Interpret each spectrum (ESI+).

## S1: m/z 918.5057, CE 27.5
67.055 -> I=48 (C5H7+); 79.055 -> I=35 (C6H7+); 81.071 -> I=50 (C6H9+); 91.055 -> I=35 (C7H7+); 93.070 -> I=49 (C7H9+);
95.086 -> I=37 (C7H11+); 105.070 -> I=27 (C8H9+); 107.086 -> I=22 (C8H11+); 109.102 -> I=25 (C8H13+); 119.086 -> I=16 (C9H11+);
121.101 -> I=19 (C9H13+); 133.101 -> I=39 (C10H13+); 135.117 -> I=13 (C10H15+); 261.221 -> I=26 (C18H29O+); 299.149 -> I=87 (C15H23O6+);
335.258 -> I=100 (C21H35O3+); 541.354 -> I=13 (C33H49O6+); 559.363 -> I=66 (C33H51O7+)
ID: C45H76NO18+; most likely C45H72O18 as [M+NH4]+. No structure assigned.

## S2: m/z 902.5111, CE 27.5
67.055 -> I=30 (C5H7+); 79.055 -> I=32 (C6H7+); 81.071 -> I=38 (C6H9+); 91.055 -> I=16 (C7H7+); 93.070 -> I=49 (C7H9+);
95.086 -> I=50 (C7H11+); 105.070 -> I=14 (C8H9+); 107.086 -> I=32 (C8H11+); 109.102 -> I=11 (C8H13+); 119.086 -> I=11 (C9H11+);
121.102 -> I=18 (C9H13+); 135.117 -> I=50 (C10H15+); 145.101 -> I=25 (C11H13+); 163.112 -> I=55 (C11H15O+); 227.128 -> I=69 (C12H19O4+);
283.154 -> I=100 (C15H23O5+); 335.258 -> I=84 (C21H35O3+); 543.368 -> I=93 (C33H51O6+)
ID: C45H76NO17+; most likely C45H72O17 as [M+NH4]+. No structure assigned.

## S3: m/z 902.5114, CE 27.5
67.055 -> I=49 (C5H7+); 79.055 -> I=44 (C6H7+); 81.071 -> I=57 (C6H9+); 85.029 -> I=19 (C4H5O2+); 91.055 -> I=25 (C7H7+);
93.071 -> I=55 (C7H9+); 95.086 -> I=40 (C7H11+); 105.070 -> I=19 (C8H9+); 107.086 -> I=28 (C8H11+); 109.102 -> I=18 (C8H13+);
121.102 -> I=23 (C9H13+); 135.117 -> I=22 (C10H15+); 145.101 -> I=20 (C11H13+); 163.112 -> I=21 (C11H15O+); 261.221 -> I=19 (C18H29O+);
283.154 -> I=98 (C15H23O5+); 335.258 -> I=97 (C21H35O3+); 543.369 -> I=100 (C33H51O6+)
ID: C45H76NO17+; most likely C45H72O17 as [M+NH4]+. No structure assigned.

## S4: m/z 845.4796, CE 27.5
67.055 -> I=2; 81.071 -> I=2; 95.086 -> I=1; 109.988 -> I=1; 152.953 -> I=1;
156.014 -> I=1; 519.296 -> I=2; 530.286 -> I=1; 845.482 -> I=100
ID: Unassigned.

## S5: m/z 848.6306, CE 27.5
71.086 -> I=29 (C5H11+); 73.066 -> I=9 (C4H9O+); 81.071 -> I=4 (C6H9+); 83.086 -> I=5 (C6H11+); 85.102 -> I=20 (C6H13+);
87.045 -> I=15 (C4H7O2+); 89.060 -> I=100 (C4H9O2+); 97.102 -> I=4 (C7H13+); 113.000 -> I=4; 117.091 -> I=12 (C6H13O2+);
131.071 -> I=5 (C6H11O3+); 133.086 -> I=55 (C6H13O3+); 177.112 -> I=22 (C8H17O4+); 313.274 -> I=8 (C19H37O3+)
ID: C42H90NO15+; most likely C42H86O15 as [M+NH4]+. No structure assigned. Class: Organooxygen compounds.
Possible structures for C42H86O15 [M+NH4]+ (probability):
  CCCCCCCCCCCCCCOCCOCCOCCOCCOCCOCCOCCOCCOCCOCCOCCOCCOCCOCCO, p=0.30
  something else, p=0.70

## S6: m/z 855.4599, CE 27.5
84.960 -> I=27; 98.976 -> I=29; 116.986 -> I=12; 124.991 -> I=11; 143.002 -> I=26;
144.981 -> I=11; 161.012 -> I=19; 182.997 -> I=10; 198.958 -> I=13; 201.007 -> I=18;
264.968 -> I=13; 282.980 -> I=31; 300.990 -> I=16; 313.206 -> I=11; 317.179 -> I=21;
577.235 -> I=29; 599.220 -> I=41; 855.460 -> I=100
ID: Unassigned.

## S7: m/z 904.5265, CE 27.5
67.055 -> I=44 (C5H7+); 79.055 -> I=32 (C6H7+); 81.034 -> I=34 (C5H5O+); 81.071 -> I=43 (C6H9+); 83.086 -> I=16 (C6H11+);
85.029 -> I=24 (C4H5O2+); 91.055 -> I=27 (C7H7+); 93.070 -> I=34 (C7H9+); 95.050 -> I=16 (C6H7O+); 95.086 -> I=29 (C7H11+);
105.070 -> I=22 (C8H9+); 107.086 -> I=17 (C8H11+); 119.086 -> I=18 (C9H11+); 193.122 -> I=24 (C12H17O2+); 211.133 -> I=34 (C12H19O3+);
285.170 -> I=45 (C15H25O5+); 335.258 -> I=64 (C21H35O3+); 545.384 -> I=100 (C33H53O6+)
ID: C45H78NO17+; most likely C45H74O17 as [M+NH4]+. No structure assigned.

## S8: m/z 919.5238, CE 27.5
69.034 -> I=3 (C4H5O+); 73.029 -> I=2 (C3H5O2+); 81.034 -> I=3 (C5H5O+); 81.071 -> I=3 (C6H9+); 85.029 -> I=5 (C4H5O2+);
91.040 -> I=2 (C3H7O3+); 95.086 -> I=2 (C7H11+); 97.029 -> I=5 (C5H5O2+); 127.039 -> I=2 (C6H7O3+); 283.152 -> I=2 (C13H24NaO5+);
347.095 -> I=2 (C12H20NaO10+); 405.137 -> I=4 (C15H26NaO11+); 497.309 -> I=4 (C25H46NaO8+); 501.231 -> I=9 (C22H38NaO11+); 659.360 -> I=4;
663.284 -> I=8 (C28H48NaO16+); 757.470 -> I=3 (C38H70NaO13+); 919.524 -> I=100 (C44H80NaO18+ (precursor))
ID: C44H80NaO18+; most likely C44H80O18 as [M+Na]+. No structure assigned. Class: Saccharolipids.

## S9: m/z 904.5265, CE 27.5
67.055 -> I=47 (C5H7+); 79.055 -> I=41 (C6H7+); 81.034 -> I=53 (C5H5O+); 81.071 -> I=47 (C6H9+); 83.086 -> I=23 (C6H11+);
85.029 -> I=31 (C4H5O2+); 91.055 -> I=36 (C7H7+); 93.070 -> I=40 (C7H9+); 95.050 -> I=23 (C6H7O+); 95.086 -> I=32 (C7H11+);
105.070 -> I=25 (C8H9+); 119.086 -> I=23 (C9H11+); 121.101 -> I=19 (C9H13+); 193.122 -> I=41 (C12H17O2+); 211.133 -> I=60 (C12H19O3+);
285.170 -> I=74 (C15H25O5+); 335.258 -> I=72 (C21H35O3+); 545.384 -> I=100 (C33H53O6+)
ID: C45H78NO17+; most likely C45H74O17 as [M+NH4]+. No structure assigned.

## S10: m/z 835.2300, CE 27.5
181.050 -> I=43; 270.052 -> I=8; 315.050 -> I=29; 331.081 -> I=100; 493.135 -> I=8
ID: No confident match or formula.

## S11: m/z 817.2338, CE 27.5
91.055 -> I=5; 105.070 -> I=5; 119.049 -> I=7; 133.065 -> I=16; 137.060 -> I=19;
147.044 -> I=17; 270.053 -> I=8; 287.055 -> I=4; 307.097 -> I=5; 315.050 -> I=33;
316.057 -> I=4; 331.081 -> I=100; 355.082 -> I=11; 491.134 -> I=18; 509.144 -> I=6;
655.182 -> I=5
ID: Not annotated.

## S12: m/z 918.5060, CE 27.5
67.055 -> I=44 (C5H7+); 79.055 -> I=35 (C6H7+); 81.071 -> I=54 (C6H9+); 85.029 -> I=14 (C4H5O2+); 91.055 -> I=31 (C7H7+);
93.071 -> I=43 (C7H9+); 95.086 -> I=33 (C7H11+); 105.070 -> I=24 (C8H9+); 107.086 -> I=24 (C8H11+); 109.102 -> I=18 (C8H13+);
119.086 -> I=18 (C9H11+); 121.101 -> I=14 (C9H13+); 133.101 -> I=41 (C10H13+); 161.096 -> I=14 (C11H13O+); 261.221 -> I=24 (C18H29O+);
299.149 -> I=86 (C15H23O6+); 335.258 -> I=100 (C21H35O3+); 559.363 -> I=56 (C33H51O7+)
ID: C45H76NO18+; most likely C45H72O18 as [M+NH4]+. No structure assigned.

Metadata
Organism listed for the study: Phyllostachys edulis
Instrument: Q Exactive
Data set: Reference metabolome of Phyllostachys edulis, several tissues, redundant spectra removed
